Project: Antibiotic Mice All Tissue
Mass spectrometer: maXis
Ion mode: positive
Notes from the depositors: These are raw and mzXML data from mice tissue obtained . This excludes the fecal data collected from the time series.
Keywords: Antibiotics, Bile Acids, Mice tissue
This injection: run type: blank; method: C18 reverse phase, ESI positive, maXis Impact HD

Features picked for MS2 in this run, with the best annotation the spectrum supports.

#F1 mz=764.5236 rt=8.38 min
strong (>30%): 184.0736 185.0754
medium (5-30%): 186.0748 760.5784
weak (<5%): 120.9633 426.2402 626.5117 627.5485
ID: Ion formula C43H75NO8P+; adduct and structure open. Class: Glycerophospholipids. Confidence 0.99.
Peak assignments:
186.0748 C8H12NO4+

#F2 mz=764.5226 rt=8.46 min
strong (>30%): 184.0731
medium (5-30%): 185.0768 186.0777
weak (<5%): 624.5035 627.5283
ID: Ion formula C43H75NO8P+; adduct and structure open. Class: Glycerophospholipids. Confidence 0.99.

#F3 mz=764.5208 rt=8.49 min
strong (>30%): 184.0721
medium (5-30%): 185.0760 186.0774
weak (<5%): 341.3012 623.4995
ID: Ion formula C43H75NO8P+; adduct and structure open. Class: Glycerophospholipids. Confidence 0.99.

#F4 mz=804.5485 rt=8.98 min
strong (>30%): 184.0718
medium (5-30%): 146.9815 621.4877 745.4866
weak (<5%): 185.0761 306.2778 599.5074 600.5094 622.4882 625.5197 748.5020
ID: [M+H]+ of PC 38:7, C46H78NO8P. Confidence 0.91.

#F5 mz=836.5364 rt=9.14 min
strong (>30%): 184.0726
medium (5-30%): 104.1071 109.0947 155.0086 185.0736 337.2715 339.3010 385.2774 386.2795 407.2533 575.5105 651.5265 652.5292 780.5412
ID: [M+H]+ of PS 40:6, C46H78NO10P. Confidence 0.92.
Peak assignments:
104.1071 C5H14NO+
337.2715 C21H37O3+
385.2774 C28H35N+•
407.2533 C20H40O6P+

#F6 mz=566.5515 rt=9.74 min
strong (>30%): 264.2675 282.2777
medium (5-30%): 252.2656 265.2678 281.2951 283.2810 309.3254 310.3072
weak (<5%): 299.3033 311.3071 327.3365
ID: ceramide; Cer 18:1;O2/18:0; C36H71NO3; [M+H]+.
Peak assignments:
264.2675 C18H34N+
282.2777 C18H36NO+

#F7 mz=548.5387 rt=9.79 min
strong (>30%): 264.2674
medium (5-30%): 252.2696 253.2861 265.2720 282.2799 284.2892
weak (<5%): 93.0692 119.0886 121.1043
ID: Level 3: Cer 18:1;O2/18:0 | C36H71NO3 | [M+H-H2O]+.
Peak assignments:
93.0692 C7H9+
252.2696 C17H34N+
264.2674 C18H34N+
282.2799 C18H36NO+

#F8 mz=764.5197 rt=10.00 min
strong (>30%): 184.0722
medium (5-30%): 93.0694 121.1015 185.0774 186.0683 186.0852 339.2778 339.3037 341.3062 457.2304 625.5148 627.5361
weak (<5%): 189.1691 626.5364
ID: Best ion formula, uncertain: C43H75NO8P+. Class: Glycerophospholipids. Confidence 0.83.
Peak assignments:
93.0694 C7H9+
121.1015 C9H13+
339.3037 C25H39+
341.3062 C21H41O3+
457.2304 C23H38O7P+
625.5148 C41H69O4+ loss of C2H6NO4P
627.5361 C41H71O4+ loss of C2H4NO4P
